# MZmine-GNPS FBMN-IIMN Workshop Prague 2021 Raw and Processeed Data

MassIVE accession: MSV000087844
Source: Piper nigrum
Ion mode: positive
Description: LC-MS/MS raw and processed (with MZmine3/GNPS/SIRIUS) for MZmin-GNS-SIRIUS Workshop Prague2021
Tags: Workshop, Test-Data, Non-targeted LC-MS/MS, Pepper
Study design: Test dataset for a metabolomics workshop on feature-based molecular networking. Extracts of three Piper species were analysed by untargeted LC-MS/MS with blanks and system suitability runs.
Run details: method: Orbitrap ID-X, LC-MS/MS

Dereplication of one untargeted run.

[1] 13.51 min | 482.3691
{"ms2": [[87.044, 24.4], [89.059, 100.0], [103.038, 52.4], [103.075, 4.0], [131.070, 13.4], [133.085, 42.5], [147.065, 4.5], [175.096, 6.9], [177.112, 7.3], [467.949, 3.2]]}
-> Main product ions: 177.112 C8H17O4+, 133.085 C6H13O3+, 131.070 C6H11O3+, 103.038 C4H7O3+, 89.059 C4H9O2+, 87.044 C4H7O2+. C24H52NO8+; most likely C24H48O8 as [M+NH4]+. No structure assigned. Class: Carboxylic acids and derivatives. Confidence 0.98.

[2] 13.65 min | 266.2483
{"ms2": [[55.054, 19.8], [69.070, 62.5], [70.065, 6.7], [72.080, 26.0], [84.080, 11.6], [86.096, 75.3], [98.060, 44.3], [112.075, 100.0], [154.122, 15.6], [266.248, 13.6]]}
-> Ion formula C17H32NO+; adduct and structure open. Confidence 0.99.

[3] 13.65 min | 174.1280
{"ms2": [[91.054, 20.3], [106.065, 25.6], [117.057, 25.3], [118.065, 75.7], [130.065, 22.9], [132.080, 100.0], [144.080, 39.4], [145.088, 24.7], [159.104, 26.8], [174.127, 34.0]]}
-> Level 2: 2,2,4-Trimethyl-1,2-dihydroquinoline | C12H15N | [M+H]+ | CC1=CC(C)(C)Nc2ccccc21

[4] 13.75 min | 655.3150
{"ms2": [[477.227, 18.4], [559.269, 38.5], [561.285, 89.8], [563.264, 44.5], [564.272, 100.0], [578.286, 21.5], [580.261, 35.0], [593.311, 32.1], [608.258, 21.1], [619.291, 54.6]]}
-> No confident match or formula.

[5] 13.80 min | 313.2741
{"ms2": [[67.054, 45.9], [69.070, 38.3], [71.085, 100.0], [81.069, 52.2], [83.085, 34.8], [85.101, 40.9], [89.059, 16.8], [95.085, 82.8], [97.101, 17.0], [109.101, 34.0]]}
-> Ion formula C19H37O3+; adduct and structure open. Confidence 1.00.

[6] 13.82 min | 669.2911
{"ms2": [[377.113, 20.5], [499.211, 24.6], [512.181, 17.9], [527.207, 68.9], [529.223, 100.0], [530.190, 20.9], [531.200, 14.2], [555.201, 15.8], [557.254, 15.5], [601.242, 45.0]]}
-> No confident match or formula.

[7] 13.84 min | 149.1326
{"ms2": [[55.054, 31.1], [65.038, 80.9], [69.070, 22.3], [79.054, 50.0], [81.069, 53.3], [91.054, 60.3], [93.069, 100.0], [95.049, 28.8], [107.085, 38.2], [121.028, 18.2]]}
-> Ion formula C11H17+; adduct and structure open. Confidence 1.00.

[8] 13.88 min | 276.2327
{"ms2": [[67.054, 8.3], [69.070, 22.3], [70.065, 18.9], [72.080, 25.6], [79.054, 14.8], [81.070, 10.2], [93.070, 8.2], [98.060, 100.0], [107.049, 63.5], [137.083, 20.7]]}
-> Ion formula C18H30NO+; adduct and structure open. Confidence 0.96.

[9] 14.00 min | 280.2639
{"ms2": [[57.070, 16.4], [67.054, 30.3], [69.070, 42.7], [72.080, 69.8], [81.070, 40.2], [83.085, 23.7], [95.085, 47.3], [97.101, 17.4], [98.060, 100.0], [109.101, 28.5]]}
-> Peaks explained: 98.060 C5H8NO+, 95.085 C7H11+, 72.080 C4H10N+, 69.070 C5H9+. Ion formula C18H34NO+; adduct and structure open. Class: Pyrrolidines. May be an in-source fragment. Confidence 1.00.

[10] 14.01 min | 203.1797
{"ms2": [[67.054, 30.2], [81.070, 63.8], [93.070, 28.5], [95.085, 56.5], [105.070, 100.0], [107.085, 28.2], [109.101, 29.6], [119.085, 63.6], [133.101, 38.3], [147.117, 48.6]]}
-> Main product ions: 119.085 C9H11+, 105.070 C8H9+, 95.085 C7H11+, 81.070 C6H9+. Ion formula C15H23+; adduct and structure open. Confidence 1.00.

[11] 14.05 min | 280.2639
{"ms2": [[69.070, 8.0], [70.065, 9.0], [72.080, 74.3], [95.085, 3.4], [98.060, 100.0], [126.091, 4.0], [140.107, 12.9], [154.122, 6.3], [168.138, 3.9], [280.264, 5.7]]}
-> Fragment formulas: 140.107 C8H14NO+, 98.060 C5H8NO+, 72.080 C4H10N+. Ion formula C18H34NO+; adduct and structure open. May be an in-source fragment. Confidence 1.00.

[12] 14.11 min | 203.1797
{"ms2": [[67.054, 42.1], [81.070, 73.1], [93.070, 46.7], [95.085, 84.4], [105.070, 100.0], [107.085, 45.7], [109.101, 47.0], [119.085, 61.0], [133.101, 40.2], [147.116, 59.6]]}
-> Ion formula C15H23+; adduct and structure open. Confidence 1.00.

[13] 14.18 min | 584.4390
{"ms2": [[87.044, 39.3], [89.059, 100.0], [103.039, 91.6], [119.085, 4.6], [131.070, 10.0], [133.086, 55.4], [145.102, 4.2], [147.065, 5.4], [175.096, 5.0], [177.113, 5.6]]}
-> C29H62NO10+; most likely C29H58O10 as [M+NH4]+. No structure assigned. Confidence 0.98.
Chance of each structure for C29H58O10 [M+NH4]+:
CCCCCCCCCCCCCOCCOCCOCCOCCOCCOCCOCCOCC(=O)O: 0.24
none of these: 0.76

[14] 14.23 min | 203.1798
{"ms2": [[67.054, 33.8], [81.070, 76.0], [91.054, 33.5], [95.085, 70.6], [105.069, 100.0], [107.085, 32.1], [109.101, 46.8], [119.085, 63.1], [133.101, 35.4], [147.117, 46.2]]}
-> Fragment formulas: 105.069 C8H9+, 81.070 C6H9+. Ion formula C15H23+; adduct and structure open. Confidence 1.00.

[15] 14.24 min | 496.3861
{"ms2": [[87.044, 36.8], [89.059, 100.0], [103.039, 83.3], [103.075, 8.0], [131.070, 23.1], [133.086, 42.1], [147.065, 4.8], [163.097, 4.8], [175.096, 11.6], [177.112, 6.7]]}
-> Fragments: 133.086 C6H13O3+, 103.039 C4H7O3+, 89.059 C4H9O2+, 87.044 C4H7O2+. C25H54NO8+; most likely C25H50O8 as [M+NH4]+. No structure assigned. Confidence 0.97.
Chance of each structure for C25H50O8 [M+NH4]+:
CCCCCCCCCCCCCOCCOCCOCCOCCOCCOCC(=O)O: 0.07
CCCCCCCCCCCCCOC(=O)COCCOCCOCCOCCOCCO (in silico): 0.03
none of these: 0.90

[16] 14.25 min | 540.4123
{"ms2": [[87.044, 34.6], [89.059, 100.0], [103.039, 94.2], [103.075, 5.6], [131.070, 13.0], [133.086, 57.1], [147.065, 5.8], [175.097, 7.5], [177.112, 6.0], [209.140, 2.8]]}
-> C27H58NO9+; most likely C27H54O9 as [M+NH4]+. No structure assigned. Confidence 0.96.
Chance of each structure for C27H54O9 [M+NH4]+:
CCCCCCCCCCCCCOCCOCCOCCOCCOCCOCCOCC(=O)O: 0.13
none of these: 0.87

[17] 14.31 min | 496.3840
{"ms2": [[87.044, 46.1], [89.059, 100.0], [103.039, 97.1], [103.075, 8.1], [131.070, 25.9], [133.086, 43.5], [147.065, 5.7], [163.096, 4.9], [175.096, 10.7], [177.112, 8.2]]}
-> C25H54NO8+; most likely C25H50O8 as [M+NH4]+. No structure assigned. Class: Carboxylic acids and derivatives. Confidence 0.97.
Chance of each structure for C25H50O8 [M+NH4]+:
CCCCCCCCCCCCCOCCOCCOCCOCCOCCOCC(=O)O: 0.07
CCCCCCCCCCCCCOC(=O)COCCOCCOCCOCCOCCO (in silico): 0.03
none of these: 0.90

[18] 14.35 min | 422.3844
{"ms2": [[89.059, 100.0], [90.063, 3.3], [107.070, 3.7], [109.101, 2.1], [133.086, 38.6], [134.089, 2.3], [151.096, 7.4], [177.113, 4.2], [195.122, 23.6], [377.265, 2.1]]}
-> C23H52NO5+; most likely C23H48O5 as [M+NH4]+. No structure assigned. Confidence 0.96.
Chance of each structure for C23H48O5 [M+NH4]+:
2-[2-[2-(2-pentadecoxyethoxy)ethoxy]ethoxy]ethanol, CCCCCCCCCCCCCCCOCCOCCOCCOCCO: 0.52
none of these: 0.48

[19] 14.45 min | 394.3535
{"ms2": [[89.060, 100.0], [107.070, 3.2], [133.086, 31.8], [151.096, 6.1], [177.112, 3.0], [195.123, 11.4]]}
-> C21H48NO5+; most likely C21H44O5 as [M+NH4]+. No structure assigned. Confidence 0.96.
Chance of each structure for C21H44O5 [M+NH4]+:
2-[2-[2-(2-tridecoxyethoxy)ethoxy]ethoxy]ethanol, CCCCCCCCCCCCCOCCOCCOCCOCCO: 0.13
2-[2-[2-(2-tridecan-7-yloxyethoxy)ethoxy]ethoxy]ethanol, CCCCCCC(CCCCCC)OCCOCCOCCOCCO: 0.06
CCCCCCCCCCCC(C)OCCOCCOCCOCCO (in silico): 0.04
none of these: 0.77

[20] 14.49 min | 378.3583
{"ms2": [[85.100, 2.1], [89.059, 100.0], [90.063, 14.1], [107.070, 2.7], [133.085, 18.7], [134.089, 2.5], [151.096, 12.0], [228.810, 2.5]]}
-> C21H48NO4+; most likely C21H44O4 as [M+NH4]+. No structure assigned. Class: Organooxygen compounds. Confidence 0.98.
Chance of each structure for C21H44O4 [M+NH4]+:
2-[2-(2-pentadecoxyethoxy)ethoxy]ethanol, CCCCCCCCCCCCCCCOCCOCCOCCO: 0.48
none of these: 0.52

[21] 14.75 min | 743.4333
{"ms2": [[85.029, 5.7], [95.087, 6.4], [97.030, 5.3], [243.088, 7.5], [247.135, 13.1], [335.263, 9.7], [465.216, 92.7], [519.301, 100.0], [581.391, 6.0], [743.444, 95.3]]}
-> No confident match or formula.

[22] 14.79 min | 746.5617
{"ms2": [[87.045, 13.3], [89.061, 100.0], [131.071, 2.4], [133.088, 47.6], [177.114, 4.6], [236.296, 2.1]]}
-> Unknown.

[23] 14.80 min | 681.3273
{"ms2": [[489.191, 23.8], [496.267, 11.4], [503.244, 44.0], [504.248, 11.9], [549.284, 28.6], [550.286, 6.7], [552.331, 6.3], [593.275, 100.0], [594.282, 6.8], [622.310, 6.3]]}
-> Unassigned.

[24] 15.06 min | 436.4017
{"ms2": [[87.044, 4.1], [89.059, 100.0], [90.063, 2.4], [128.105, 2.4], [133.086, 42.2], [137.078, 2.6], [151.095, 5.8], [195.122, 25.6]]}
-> Fragments: 195.122 C8H19O5+, 151.095 C6H15O4+, 87.044 C4H7O2+. C24H54NO5+; most likely C24H50O5 as [M+NH4]+. No structure assigned. Confidence 0.93.
Chance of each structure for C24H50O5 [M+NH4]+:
2-[2-[2-(2-hexadecoxyethoxy)ethoxy]ethoxy]ethanol, CCCCCCCCCCCCCCCCOCCOCCOCCOCCO: 0.51
none of these: 0.49

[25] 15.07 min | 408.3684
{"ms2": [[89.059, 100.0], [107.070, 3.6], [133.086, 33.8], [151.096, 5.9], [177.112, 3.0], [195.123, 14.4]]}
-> C22H50NO5+; most likely C22H46O5 as [M+NH4]+. No structure assigned. Class: Organooxygen compounds. Confidence 0.94.
Chance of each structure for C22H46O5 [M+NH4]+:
2-[2-[2-(2-tetradecoxyethoxy)ethoxy]ethoxy]ethanol, CCCCCCCCCCCCCCOCCOCCOCCOCCO: 0.58
none of these: 0.42

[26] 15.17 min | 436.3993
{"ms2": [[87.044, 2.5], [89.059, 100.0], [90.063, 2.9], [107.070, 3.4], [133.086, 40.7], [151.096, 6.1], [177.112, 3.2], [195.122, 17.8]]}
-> Fragments: 195.122 C8H19O5+, 151.096 C6H15O4+. C24H54NO5+; most likely C24H50O5 as [M+NH4]+. No structure assigned. Confidence 0.93.
Chance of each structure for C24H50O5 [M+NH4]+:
2-[2-[2-(2-hexadecoxyethoxy)ethoxy]ethoxy]ethanol, CCCCCCCCCCCCCCCCOCCOCCOCCOCCO: 0.51
none of these: 0.49

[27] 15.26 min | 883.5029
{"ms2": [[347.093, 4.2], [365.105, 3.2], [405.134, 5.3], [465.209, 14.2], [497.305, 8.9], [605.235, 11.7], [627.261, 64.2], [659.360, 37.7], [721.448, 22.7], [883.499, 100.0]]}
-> Unknown.

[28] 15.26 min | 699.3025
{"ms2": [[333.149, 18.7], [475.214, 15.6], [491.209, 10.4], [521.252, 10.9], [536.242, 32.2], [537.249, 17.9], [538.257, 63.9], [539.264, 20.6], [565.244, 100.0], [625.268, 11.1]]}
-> Unassigned.

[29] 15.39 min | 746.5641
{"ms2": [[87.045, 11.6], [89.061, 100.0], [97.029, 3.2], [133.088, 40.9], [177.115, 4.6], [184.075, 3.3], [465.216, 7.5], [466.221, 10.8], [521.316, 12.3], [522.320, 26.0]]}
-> No annotation.

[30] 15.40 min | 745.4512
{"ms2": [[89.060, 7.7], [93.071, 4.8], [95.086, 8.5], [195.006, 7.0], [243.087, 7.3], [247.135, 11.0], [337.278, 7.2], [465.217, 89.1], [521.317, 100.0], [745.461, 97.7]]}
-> No annotation.
